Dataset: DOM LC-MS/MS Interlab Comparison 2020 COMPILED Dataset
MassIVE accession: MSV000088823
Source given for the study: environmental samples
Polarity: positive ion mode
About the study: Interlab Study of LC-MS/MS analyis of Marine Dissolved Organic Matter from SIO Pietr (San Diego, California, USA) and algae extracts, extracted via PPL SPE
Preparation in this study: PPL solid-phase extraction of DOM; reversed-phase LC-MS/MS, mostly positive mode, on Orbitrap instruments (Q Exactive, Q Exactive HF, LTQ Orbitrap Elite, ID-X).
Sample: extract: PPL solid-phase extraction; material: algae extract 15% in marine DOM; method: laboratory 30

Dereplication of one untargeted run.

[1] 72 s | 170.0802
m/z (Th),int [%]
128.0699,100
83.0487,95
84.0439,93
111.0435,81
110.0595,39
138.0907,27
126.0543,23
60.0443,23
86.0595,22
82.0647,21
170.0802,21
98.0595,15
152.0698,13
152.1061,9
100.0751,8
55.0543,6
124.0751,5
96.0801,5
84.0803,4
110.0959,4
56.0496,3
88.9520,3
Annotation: Composition C8H12NO3+; not identified further. May be an in-source fragment. Confidence 1.00.
Peaks: 55.0543 = C4H7+; 60.0443 = C2H6NO+; 82.0647 = C5H8N+ loss of C3H4O3; 83.0487 = C5H7O+ loss of C3H5NO2; 84.0439 = C4H6NO+ loss of C4H6O2; 84.0803 = C5H10N+ loss of C3H2O3; 86.0595 = C4H8NO+ loss of C4H4O2; 96.0801 = C6H10N+ loss of C2H2O3; 98.0595 = C5H8NO+ loss of C3H4O2; 100.0751 = C5H10NO+ loss of C3H2O2; 110.0595 = C6H8NO+ loss of C2H4O2; 111.0435 = C6H7O2+ loss of C2H5NO; 124.0751 = C7H10NO+ loss of CH2O2; 126.0543 = C6H8NO2+ loss of C2H4O; 128.0699 = C6H10NO2+ loss of C2H2O; 152.0698 = C8H10NO2+ loss of H2O; 170.0802 = precursor

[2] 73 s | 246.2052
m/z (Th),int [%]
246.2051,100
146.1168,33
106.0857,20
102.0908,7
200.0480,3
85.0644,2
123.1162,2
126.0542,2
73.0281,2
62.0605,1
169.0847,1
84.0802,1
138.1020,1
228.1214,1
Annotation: Likely formula C13H27NO3 ([M+H]+, ion C13H28NO3+). Confidence 0.95.
Chance of each structure for C13H27NO3 [M+H]+: CC1(C)CC(O)CC(C)(C)N1CCOCCO (in silico), p=0.17; CC(C)(O)CON1C(C)(C)CC(O)CC1(C)C, p=0.09; something else, p=0.74
Peaks: 62.0605 = C2H8NO+; 73.0281 = C3H5O2+; 85.0644 = C5H9O+; 102.0908 = C5H12NO+; 106.0857 = C4H12NO2+; 123.1162 = C9H15+; 146.1168 = C7H16NO2+; 246.2051 = precursor

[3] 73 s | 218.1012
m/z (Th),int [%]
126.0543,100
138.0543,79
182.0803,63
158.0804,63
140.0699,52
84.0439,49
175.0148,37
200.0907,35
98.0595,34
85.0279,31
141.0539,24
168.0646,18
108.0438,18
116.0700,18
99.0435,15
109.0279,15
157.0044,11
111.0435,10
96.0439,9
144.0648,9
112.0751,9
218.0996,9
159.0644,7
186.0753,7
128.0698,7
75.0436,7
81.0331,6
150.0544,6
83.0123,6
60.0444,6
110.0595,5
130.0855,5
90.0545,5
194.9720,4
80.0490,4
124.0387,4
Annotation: Composition C9H16NO5+; not identified further. May be an in-source fragment. Confidence 1.00.
Peaks: 60.0444 = C2H6NO+; 75.0436 = C3H7O2+; 80.0490 = C5H6N+; 81.0331 = C5H5O+; 83.0123 = C4H3O2+; 84.0439 = C4H6NO+; 85.0279 = C4H5O2+; 90.0545 = C3H8NO2+; 96.0439 = C5H6NO+; 98.0595 = C5H8NO+; 99.0435 = C5H7O2+; 108.0438 = C6H6NO+; 109.0279 = C6H5O2+; 110.0595 = C6H8NO+; 111.0435 = C6H7O2+; 112.0751 = C6H10NO+; 116.0700 = C5H10NO2+; 124.0387 = C6H6NO2+ loss of C3H10O3; 126.0543 = C6H8NO2+ loss of C3H8O3; 128.0698 = C6H10NO2+ loss of C3H6O3; 130.0855 = C6H12NO2+ loss of C3H4O3; 138.0543 = C7H8NO2+ loss of C2H8O3; 140.0699 = C7H10NO2+ loss of C2H6O3; 141.0539 = C7H9O3+ loss of C2H7NO2; 144.0648 = C6H10NO3+ loss of C3H6O2; 150.0544 = C8H8NO2+ loss of CH8O3; 158.0804 = C7H12NO3+ loss of C2H4O2; 159.0644 = C7H11O4+ loss of C2H5NO; 168.0646 = C8H10NO3+ loss of CH6O2; 182.0803 = C9H12NO3+ loss of 2 H2O; 186.0753 = C8H12NO4+ loss of CH4O; 200.0907 = C9H14NO4+ loss of H2O; 218.0996 = precursor

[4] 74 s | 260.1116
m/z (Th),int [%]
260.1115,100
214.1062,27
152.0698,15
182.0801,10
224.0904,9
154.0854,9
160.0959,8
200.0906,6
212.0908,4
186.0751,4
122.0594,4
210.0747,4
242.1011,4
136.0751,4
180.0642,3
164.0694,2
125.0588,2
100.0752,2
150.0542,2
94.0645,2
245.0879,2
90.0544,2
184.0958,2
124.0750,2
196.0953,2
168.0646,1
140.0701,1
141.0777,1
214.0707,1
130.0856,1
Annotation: Likely formula C11H17NO6 ([M+H]+, ion C11H18NO6+). Class: Carboxylic acids and derivatives. Confidence 0.97.
Peaks: 90.0544 = C3H8NO2+; 94.0645 = C6H8N+; 100.0752 = C5H10NO+; 122.0594 = C7H8NO+; 124.0750 = C7H10NO+; 125.0588 = C7H9O2+; 130.0856 = C6H12NO2+; 136.0751 = C8H10NO+; 140.0701 = C7H10NO2+; 150.0542 = C8H8NO2+; 152.0698 = C8H10NO2+; 154.0854 = C8H12NO2+; 160.0959 = C7H14NO3+; 164.0694 = C9H10NO2+ loss of C2H8O4; 168.0646 = C8H10NO3+ loss of C3H8O3; 180.0642 = C9H10NO3+ loss of C2H8O3; 182.0801 = C9H12NO3+ loss of C2H6O3; 184.0958 = C9H14NO3+ loss of C2H4O3; 186.0751 = C8H12NO4+ loss of C3H6O2; 196.0953 = C10H14NO3+ loss of CH2O2 + H2O; 200.0906 = C9H14NO4+ loss of C2H4O2; 210.0747 = C10H12NO4+ loss of CH6O2; 212.0908 = C10H14NO4+ loss of CH4O2; 214.0707 = C9H12NO5+ loss of C2H6O; 214.1062 = C10H16NO4+ loss of CH2O2; 224.0904 = C11H14NO4+ loss of 2 H2O; 242.1011 = C11H16NO5+ loss of H2O; 260.1115 = precursor

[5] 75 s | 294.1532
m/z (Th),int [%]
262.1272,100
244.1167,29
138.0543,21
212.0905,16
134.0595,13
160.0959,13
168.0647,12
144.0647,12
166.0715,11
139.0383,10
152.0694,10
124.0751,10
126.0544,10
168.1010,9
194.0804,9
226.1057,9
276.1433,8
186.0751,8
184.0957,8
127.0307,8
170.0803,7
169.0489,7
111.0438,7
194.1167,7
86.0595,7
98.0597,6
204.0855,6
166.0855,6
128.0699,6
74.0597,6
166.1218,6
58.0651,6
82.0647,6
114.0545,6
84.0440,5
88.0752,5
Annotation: Likely formula C12H23NO7 ([M+H]+, ion C12H24NO7+). Class: Organooxygen compounds. Confidence 0.95.
Peaks: 58.0651 = C3H8N+; 74.0597 = C3H8NO+; 82.0647 = C5H8N+; 84.0440 = C4H6NO+; 86.0595 = C4H8NO+; 88.0752 = C4H10NO+; 98.0597 = C5H8NO+; 111.0438 = C6H7O2+; 114.0545 = C5H8NO2+; 124.0751 = C7H10NO+; 126.0544 = C6H8NO2+; 128.0699 = C6H10NO2+; 134.0595 = C8H8NO+; 138.0543 = C7H8NO2+; 139.0383 = C7H7O3+; 144.0647 = C6H10NO3+; 152.0694 = C8H10NO2+; 160.0959 = C7H14NO3+; 166.0855 = C9H12NO2+; 166.1218 = C10H16NO+; 168.1010 = C9H14NO2+; 184.0957 = C9H14NO3+; 194.0804 = C10H12NO3+; 194.1167 = C11H16NO2+; 204.0855 = C8H14NO5+ loss of C4H10O2; 212.0905 = C10H14NO4+ loss of C2H10O3; 226.1057 = C11H16NO4+ loss of CH8O3; 244.1167 = C11H18NO5+ loss of CH6O2; 262.1272 = C11H20NO6+ loss of CH4O; 276.1433 = C12H22NO6+ loss of H2O

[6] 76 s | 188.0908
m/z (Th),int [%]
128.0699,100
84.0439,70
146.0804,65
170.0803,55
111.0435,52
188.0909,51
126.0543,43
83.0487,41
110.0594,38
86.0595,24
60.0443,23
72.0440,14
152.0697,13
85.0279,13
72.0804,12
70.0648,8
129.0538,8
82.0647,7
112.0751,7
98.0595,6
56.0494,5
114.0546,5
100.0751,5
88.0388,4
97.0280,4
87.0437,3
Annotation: Composition C8H14NO4+; not identified further. Class: Organooxygen compounds. May be an in-source fragment. Confidence 1.00.
Peaks: 56.0494 = C3H6N+; 60.0443 = C2H6NO+; 70.0648 = C4H8N+; 72.0440 = C3H6NO+; 72.0804 = C4H10N+; 82.0647 = C5H8N+; 83.0487 = C5H7O+; 84.0439 = C4H6NO+; 85.0279 = C4H5O2+; 86.0595 = C4H8NO+; 88.0388 = C3H6NO2+; 97.0280 = C5H5O2+ loss of C3H9NO2; 98.0595 = C5H8NO+ loss of C3H6O3; 100.0751 = C5H10NO+ loss of C3H4O3; 110.0594 = C6H8NO+ loss of C2H6O3; 111.0435 = C6H7O2+ loss of C2H7NO2; 112.0751 = C6H10NO+ loss of C2H4O3; 114.0546 = C5H8NO2+ loss of C3H6O2; 126.0543 = C6H8NO2+ loss of C2H6O2; 128.0699 = C6H10NO2+ loss of C2H4O2; 129.0538 = C6H9O3+ loss of C2H5NO; 146.0804 = C6H12NO3+ loss of C2H2O; 152.0697 = C8H10NO2+ loss of 2 H2O; 170.0803 = C8H12NO3+ loss of H2O; 188.0909 = precursor

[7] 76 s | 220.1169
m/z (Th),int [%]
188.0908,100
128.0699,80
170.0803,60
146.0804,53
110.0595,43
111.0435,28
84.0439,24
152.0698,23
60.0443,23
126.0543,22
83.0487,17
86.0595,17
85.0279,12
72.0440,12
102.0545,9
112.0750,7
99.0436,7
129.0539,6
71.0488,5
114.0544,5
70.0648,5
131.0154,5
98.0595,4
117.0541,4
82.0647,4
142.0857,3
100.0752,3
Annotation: Likely formula C9H17NO5 ([M+H]+, ion C9H18NO5+). Class: Organooxygen compounds. Confidence 0.97.
Peaks: 60.0443 = C2H6NO+; 70.0648 = C4H8N+; 71.0488 = C4H7O+; 72.0440 = C3H6NO+; 83.0487 = C5H7O+; 84.0439 = C4H6NO+; 85.0279 = C4H5O2+; 86.0595 = C4H8NO+; 98.0595 = C5H8NO+; 99.0436 = C5H7O2+; 102.0545 = C4H8NO2+; 110.0595 = C6H8NO+; 111.0435 = C6H7O2+; 112.0750 = C6H10NO+; 114.0544 = C5H8NO2+; 126.0543 = C6H8NO2+ loss of C3H10O3; 128.0699 = C6H10NO2+ loss of C3H8O3; 129.0539 = C6H9O3+ loss of C3H9NO2; 146.0804 = C6H12NO3+ loss of C3H6O2; 152.0698 = C8H10NO2+ loss of CH8O3; 170.0803 = C8H12NO3+ loss of CH6O2; 188.0908 = C8H14NO4+ loss of CH4O

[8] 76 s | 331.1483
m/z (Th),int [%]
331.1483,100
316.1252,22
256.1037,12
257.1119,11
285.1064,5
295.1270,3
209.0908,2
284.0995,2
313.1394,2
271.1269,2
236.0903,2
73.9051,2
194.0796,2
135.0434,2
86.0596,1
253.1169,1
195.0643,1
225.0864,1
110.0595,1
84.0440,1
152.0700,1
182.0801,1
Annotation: Likely formula C14H22N2O7 ([M+H]+, ion C14H23N2O7+). Class: Carboxylic acids and derivatives. Confidence 0.97.
Peaks: 135.0434 = C8H7O2+; 194.0796 = C10H12NO3+; 209.0908 = C10H13N2O3+; 236.0903 = C12H14NO4+ loss of C2H9NO3; 256.1037 = C11H16N2O5+•; 257.1119 = C11H17N2O5+ loss of C3H6O2; 271.1269 = C12H19N2O5+ loss of C2H4O2; 285.1064 = C12H17N2O6+ loss of C2H6O; 295.1270 = C14H19N2O5+ loss of 2 H2O; 316.1252 = C13H20N2O7+•; 331.1483 = precursor

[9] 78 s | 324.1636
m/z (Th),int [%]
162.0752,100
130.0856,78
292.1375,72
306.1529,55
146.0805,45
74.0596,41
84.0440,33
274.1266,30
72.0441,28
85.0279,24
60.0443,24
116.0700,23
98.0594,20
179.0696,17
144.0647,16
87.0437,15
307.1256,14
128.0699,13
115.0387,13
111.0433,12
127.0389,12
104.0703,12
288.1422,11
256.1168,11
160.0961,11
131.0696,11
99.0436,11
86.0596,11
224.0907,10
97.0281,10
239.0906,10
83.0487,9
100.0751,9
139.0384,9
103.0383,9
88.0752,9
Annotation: Composition C13H26NO8+; not identified further. Confidence 0.91.
Peaks: 60.0443 = C2H6NO+; 72.0441 = C3H6NO+; 74.0596 = C3H8NO+; 83.0487 = C5H7O+; 84.0440 = C4H6NO+; 85.0279 = C4H5O2+; 86.0596 = C4H8NO+; 87.0437 = C4H7O2+; 88.0752 = C4H10NO+; 97.0281 = C5H5O2+; 98.0594 = C5H8NO+; 99.0436 = C5H7O2+; 100.0751 = C5H10NO+; 103.0383 = C4H7O3+; 104.0703 = C4H10NO2+; 111.0433 = C6H7O2+; 115.0387 = C5H7O3+; 116.0700 = C5H10NO2+; 127.0389 = C6H7O3+; 128.0699 = C6H10NO2+; 130.0856 = C6H12NO2+; 131.0696 = C6H11O3+; 139.0384 = C7H7O3+; 144.0647 = C6H10NO3+; 146.0805 = C6H12NO3+; 160.0961 = C7H14NO3+; 162.0752 = C6H12NO4+; 179.0696 = C10H11O3+; 224.0907 = C11H14NO4+; 239.0906 = C12H15O5+ loss of CH11NO3; 256.1168 = C12H18NO5+ loss of CH8O3; 274.1266 = C12H20NO6+ loss of CH6O2; 288.1422 = C13H22NO6+ loss of 2 H2O; 292.1375 = C12H22NO7+ loss of CH4O; 306.1529 = C13H24NO7+ loss of H2O

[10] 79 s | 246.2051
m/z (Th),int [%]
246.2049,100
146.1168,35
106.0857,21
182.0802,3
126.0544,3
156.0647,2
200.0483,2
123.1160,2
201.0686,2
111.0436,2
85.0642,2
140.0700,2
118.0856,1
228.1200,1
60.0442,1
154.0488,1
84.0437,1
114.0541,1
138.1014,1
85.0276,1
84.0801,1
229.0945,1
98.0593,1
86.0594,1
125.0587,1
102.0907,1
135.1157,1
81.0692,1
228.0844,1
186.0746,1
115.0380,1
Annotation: Likely formula C13H27NO3 ([M+H]+, ion C13H28NO3+). Confidence 0.92.
Chance of each structure for C13H27NO3 [M+H]+: CC1(C)CC(O)CC(C)(C)N1CCOCCO (in silico), p=0.17; CC(C)(O)CON1C(C)(C)CC(O)CC1(C)C, p=0.09; something else, p=0.74
Peaks: 60.0442 = C2H6NO+; 84.0437 = C4H6NO+; 85.0642 = C5H9O+; 106.0857 = C4H12NO2+; 111.0436 = C6H7O2+; 114.0541 = C5H8NO2+; 118.0856 = C5H12NO2+; 123.1160 = C9H15+; 146.1168 = C7H16NO2+; 246.2049 = precursor

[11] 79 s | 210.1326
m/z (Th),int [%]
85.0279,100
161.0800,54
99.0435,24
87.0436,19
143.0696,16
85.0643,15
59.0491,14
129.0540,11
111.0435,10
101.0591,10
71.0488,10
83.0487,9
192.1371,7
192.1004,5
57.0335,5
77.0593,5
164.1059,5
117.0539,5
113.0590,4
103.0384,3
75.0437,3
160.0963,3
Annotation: Likely formula C8H16O5 ([M+NH4]+, ion C8H20NO5+). Class: Organooxygen compounds. Confidence 0.98.
Peaks: 57.0335 = C3H5O+; 59.0491 = C3H7O+; 71.0488 = C4H7O+; 77.0593 = C3H9O2+; 83.0487 = C5H7O+; 85.0279 = C4H5O2+; 85.0643 = C5H9O+; 87.0436 = C4H7O2+; 99.0435 = C5H7O2+; 101.0591 = C5H9O2+; 111.0435 = C6H7O2+ loss of C2H13NO3; 117.0539 = C5H9O3+ loss of C3H11NO2; 129.0540 = C6H9O3+ loss of C2H11NO2; 143.0696 = C7H11O3+ loss of CH9NO2; 161.0800 = C7H13O4+ loss of CH7NO

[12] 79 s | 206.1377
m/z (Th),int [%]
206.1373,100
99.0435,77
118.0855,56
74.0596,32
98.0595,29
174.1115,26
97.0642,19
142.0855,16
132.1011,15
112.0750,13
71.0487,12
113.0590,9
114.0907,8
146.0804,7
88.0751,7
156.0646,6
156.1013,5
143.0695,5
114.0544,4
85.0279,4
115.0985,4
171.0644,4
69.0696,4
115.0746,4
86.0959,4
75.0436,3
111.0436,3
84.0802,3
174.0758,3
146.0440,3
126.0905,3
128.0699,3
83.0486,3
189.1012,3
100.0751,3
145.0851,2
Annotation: Composition C9H20NO4+; not identified further. Confidence 0.94.
Peaks: 69.0696 = C5H9+; 71.0487 = C4H7O+; 74.0596 = C3H8NO+; 75.0436 = C3H7O2+; 84.0802 = C5H10N+; 85.0279 = C4H5O2+; 86.0959 = C5H12N+; 88.0751 = C4H10NO+; 97.0642 = C6H9O+; 98.0595 = C5H8NO+; 99.0435 = C5H7O2+; 111.0436 = C6H7O2+ loss of C3H13NO2; 112.0750 = C6H10NO+ loss of C3H10O3; 113.0590 = C6H9O2+ loss of C3H11NO2; 114.0907 = C6H12NO+ loss of C3H8O3; 115.0746 = C6H11O2+ loss of C3H9NO2; 118.0855 = C5H12NO2+ loss of C4H8O2; 126.0905 = C7H12NO+ loss of C2H8O3; 132.1011 = C6H14NO2+ loss of C3H6O2; 142.0855 = C7H12NO2+ loss of C2H8O2; 143.0695 = C7H11O3+ loss of C2H9NO; 146.0804 = C6H12NO3+ loss of C3H8O; 156.1013 = C8H14NO2+ loss of CH6O2; 174.1115 = C8H16NO3+ loss of CH4O; 206.1373 = precursor

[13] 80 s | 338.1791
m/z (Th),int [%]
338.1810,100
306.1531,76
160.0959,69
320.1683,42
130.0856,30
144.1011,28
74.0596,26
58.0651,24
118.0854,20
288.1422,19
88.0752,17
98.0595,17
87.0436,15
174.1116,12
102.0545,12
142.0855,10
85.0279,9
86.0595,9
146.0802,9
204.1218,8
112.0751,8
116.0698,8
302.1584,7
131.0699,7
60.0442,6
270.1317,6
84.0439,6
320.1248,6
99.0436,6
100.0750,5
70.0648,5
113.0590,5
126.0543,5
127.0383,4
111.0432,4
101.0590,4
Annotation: Composition C14H28NO8+; not identified further. Class: Organooxygen compounds. Confidence 1.00.
Peaks: 58.0651 = C3H8N+; 60.0442 = C2H6NO+; 70.0648 = C4H8N+; 74.0596 = C3H8NO+; 84.0439 = C4H6NO+; 85.0279 = C4H5O2+; 86.0595 = C4H8NO+; 87.0436 = C4H7O2+; 88.0752 = C4H10NO+; 98.0595 = C5H8NO+; 99.0436 = C5H7O2+; 100.0750 = C5H10NO+; 101.0590 = C5H9O2+; 102.0545 = C4H8NO2+; 111.0432 = C6H7O2+; 112.0751 = C6H10NO+; 113.0590 = C6H9O2+; 116.0698 = C5H10NO2+; 118.0854 = C5H12NO2+; 126.0543 = C6H8NO2+; 127.0383 = C6H7O3+; 130.0856 = C6H12NO2+; 131.0699 = C6H11O3+; 142.0855 = C7H12NO2+; 144.1011 = C7H14NO2+; 146.0802 = C6H12NO3+; 160.0959 = C7H14NO3+; 174.1116 = C8H16NO3+; 204.1218 = C9H18NO4+; 270.1317 = C13H20NO5+ loss of CH8O3; 288.1422 = C13H22NO6+ loss of CH6O2; 302.1584 = C14H24NO6+ loss of 2 H2O; 306.1531 = C13H24NO7+ loss of CH4O; 320.1683 = C14H26NO7+ loss of H2O; 338.1810 = precursor

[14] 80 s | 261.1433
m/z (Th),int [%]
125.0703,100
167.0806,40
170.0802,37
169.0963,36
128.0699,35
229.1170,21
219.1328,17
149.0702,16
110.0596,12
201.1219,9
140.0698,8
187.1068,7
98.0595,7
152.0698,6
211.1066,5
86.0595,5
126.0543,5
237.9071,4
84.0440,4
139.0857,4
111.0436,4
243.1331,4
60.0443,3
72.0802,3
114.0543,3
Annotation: Likely formula C11H20N2O5 ([M+H]+, ion C11H21N2O5+). Confidence 0.94.
Peaks: 84.0440 = C4H6NO+; 86.0595 = C4H8NO+; 98.0595 = C5H8NO+; 110.0596 = C6H8NO+; 125.0703 = C6H9N2O+; 126.0543 = C6H8NO2+; 128.0699 = C6H10NO2+; 140.0698 = C7H10NO2+; 149.0702 = C8H9N2O+; 152.0698 = C8H10NO2+; 167.0806 = C8H11N2O2+ loss of C3H10O3; 169.0963 = C8H13N2O2+ loss of C3H8O3; 170.0802 = C8H12NO3+ loss of C3H9NO2; 187.1068 = C8H15N2O3+ loss of C3H6O2; 201.1219 = C9H17N2O3+ loss of C2H4O2; 211.1066 = C10H15N2O3+ loss of CH6O2; 219.1328 = C9H19N2O4+ loss of C2H2O; 229.1170 = C10H17N2O4+ loss of CH4O

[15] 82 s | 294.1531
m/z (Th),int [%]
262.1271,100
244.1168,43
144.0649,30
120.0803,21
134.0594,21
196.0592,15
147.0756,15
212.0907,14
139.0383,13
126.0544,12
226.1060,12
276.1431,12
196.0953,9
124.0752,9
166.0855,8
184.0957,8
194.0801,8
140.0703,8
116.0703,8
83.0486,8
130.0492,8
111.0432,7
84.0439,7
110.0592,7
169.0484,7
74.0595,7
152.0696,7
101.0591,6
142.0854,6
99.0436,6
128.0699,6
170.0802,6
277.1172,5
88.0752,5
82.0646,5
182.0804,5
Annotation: Likely formula C12H23NO7 ([M+H]+, ion C12H24NO7+). Class: Organooxygen compounds. Confidence 0.94.
Peaks: 74.0595 = C3H8NO+; 82.0646 = C5H8N+; 83.0486 = C5H7O+; 84.0439 = C4H6NO+; 88.0752 = C4H10NO+; 99.0436 = C5H7O2+; 101.0591 = C5H9O2+; 110.0592 = C6H8NO+; 111.0432 = C6H7O2+; 116.0703 = C5H10NO2+; 120.0803 = C8H10N+; 124.0752 = C7H10NO+; 126.0544 = C6H8NO2+; 128.0699 = C6H10NO2+; 130.0492 = C5H8NO3+; 134.0594 = C8H8NO+; 139.0383 = C7H7O3+; 140.0703 = C7H10NO2+; 142.0854 = C7H12NO2+; 144.0649 = C6H10NO3+; 152.0696 = C8H10NO2+; 166.0855 = C9H12NO2+; 182.0804 = C9H12NO3+; 184.0957 = C9H14NO3+; 194.0801 = C10H12NO3+; 196.0592 = C9H10NO4+ loss of C3H14O3; 196.0953 = C10H14NO3+ loss of C2H10O4; 212.0907 = C10H14NO4+ loss of C2H10O3; 226.1060 = C11H16NO4+ loss of CH8O3; 244.1168 = C11H18NO5+ loss of CH6O2; 262.1271 = C11H20NO6+ loss of CH4O; 276.1431 = C12H22NO6+ loss of H2O

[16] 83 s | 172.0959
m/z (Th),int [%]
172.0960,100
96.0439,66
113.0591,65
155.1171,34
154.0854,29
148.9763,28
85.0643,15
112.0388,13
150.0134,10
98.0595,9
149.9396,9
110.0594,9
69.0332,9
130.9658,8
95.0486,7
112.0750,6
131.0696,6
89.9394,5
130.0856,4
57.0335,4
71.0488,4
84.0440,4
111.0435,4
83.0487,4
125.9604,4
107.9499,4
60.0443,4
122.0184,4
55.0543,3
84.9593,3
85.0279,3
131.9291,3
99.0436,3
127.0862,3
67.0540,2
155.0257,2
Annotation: Composition C8H14NO3+; not identified further. Confidence 0.99.
Peaks: 55.0543 = C4H7+; 57.0335 = C3H5O+; 60.0443 = C2H6NO+; 69.0332 = C4H5O+; 71.0488 = C4H7O+; 83.0487 = C5H7O+ loss of C3H7NO2; 84.0440 = C4H6NO+ loss of C4H8O2; 85.0279 = C4H5O2+ loss of C4H9NO; 85.0643 = C5H9O+ loss of C3H5NO2; 95.0486 = C6H7O+ loss of C2H7NO2; 96.0439 = C5H6NO+ loss of C3H8O2; 98.0595 = C5H8NO+ loss of C3H6O2; 99.0436 = C5H7O2+ loss of C3H7NO; 110.0594 = C6H8NO+ loss of C2H6O2; 111.0435 = C6H7O2+ loss of C2H7NO; 112.0388 = C5H6NO2+ loss of C3H8O; 112.0750 = C6H10NO+ loss of C2H4O2; 113.0591 = C6H9O2+ loss of C2H5NO; 130.0856 = C6H12NO2+ loss of C2H2O; 131.0696 = C6H11O3+ loss of C2H3N; 154.0854 = C8H12NO2+ loss of H2O; 172.0960 = precursor

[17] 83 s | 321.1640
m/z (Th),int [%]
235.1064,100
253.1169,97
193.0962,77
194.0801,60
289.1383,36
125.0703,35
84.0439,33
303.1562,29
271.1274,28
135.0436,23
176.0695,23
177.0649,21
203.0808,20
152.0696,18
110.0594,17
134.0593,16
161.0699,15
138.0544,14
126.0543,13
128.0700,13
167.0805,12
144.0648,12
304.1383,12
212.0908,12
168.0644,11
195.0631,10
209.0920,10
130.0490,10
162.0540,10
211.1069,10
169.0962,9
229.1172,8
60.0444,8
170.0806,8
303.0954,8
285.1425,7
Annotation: Likely formula C13H24N2O7 ([M+H]+, ion C13H25N2O7+). Confidence 0.90.
Peaks: 60.0444 = C2H6NO+; 84.0439 = C4H6NO+; 110.0594 = C6H8NO+; 125.0703 = C6H9N2O+; 126.0543 = C6H8NO2+; 128.0700 = C6H10NO2+; 130.0490 = C5H8NO3+; 134.0593 = C8H8NO+; 135.0436 = C8H7O2+; 138.0544 = C7H8NO2+; 144.0648 = C6H10NO3+; 152.0696 = C8H10NO2+; 161.0699 = C9H9N2O+; 162.0540 = C9H8NO2+; 167.0805 = C8H11N2O2+; 168.0644 = C8H10NO3+; 169.0962 = C8H13N2O2+; 170.0806 = C8H12NO3+; 176.0695 = C10H10NO2+; 193.0962 = C10H13N2O2+; 194.0801 = C10H12NO3+; 195.0631 = C10H11O4+; 203.0808 = C11H11N2O2+; 211.1069 = C10H15N2O3+; 212.0908 = C10H14NO4+; 229.1172 = C10H17N2O4+ loss of C3H8O3; 235.1064 = C12H15N2O3+ loss of CH10O4; 253.1169 = C12H17N2O4+ loss of CH8O3; 271.1274 = C12H19N2O5+ loss of CH6O2; 285.1425 = C13H21N2O5+ loss of 2 H2O; 289.1383 = C12H21N2O6+ loss of CH4O; 304.1383 = C13H22NO7+ loss of NH3

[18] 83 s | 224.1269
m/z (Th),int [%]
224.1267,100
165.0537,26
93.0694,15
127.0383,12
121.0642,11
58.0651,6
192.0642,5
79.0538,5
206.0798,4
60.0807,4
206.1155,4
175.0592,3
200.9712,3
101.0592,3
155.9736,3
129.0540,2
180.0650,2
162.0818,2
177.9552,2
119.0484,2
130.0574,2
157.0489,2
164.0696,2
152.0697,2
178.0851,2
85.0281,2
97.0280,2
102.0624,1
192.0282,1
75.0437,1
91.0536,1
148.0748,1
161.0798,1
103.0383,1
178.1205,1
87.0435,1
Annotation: Composition C12H18NO3+; not identified further. Confidence 0.99.
Peaks: 58.0651 = C3H8N+; 60.0807 = C3H10N+; 75.0437 = C3H7O2+; 79.0538 = C6H7+; 85.0281 = C4H5O2+; 91.0536 = C7H7+; 93.0694 = C7H9+; 97.0280 = C5H5O2+; 101.0592 = C5H9O2+; 119.0484 = C8H7O+; 121.0642 = C8H9O+; 127.0383 = C6H7O3+ loss of C6H11N; 129.0540 = C6H9O3+ loss of C6H9N; 148.0748 = C9H10NO+ loss of C3H8O2; 152.0697 = C8H10NO2+ loss of C4H8O; 164.0696 = C9H10NO2+ loss of C3H8O; 165.0537 = C9H9O3+ loss of C3H9N; 178.0851 = C10H12NO2+ loss of C2H6O; 180.0650 = C9H10NO3+ loss of C3H8; 206.1155 = C12H16NO2+ loss of H2O; 224.1267 = precursor
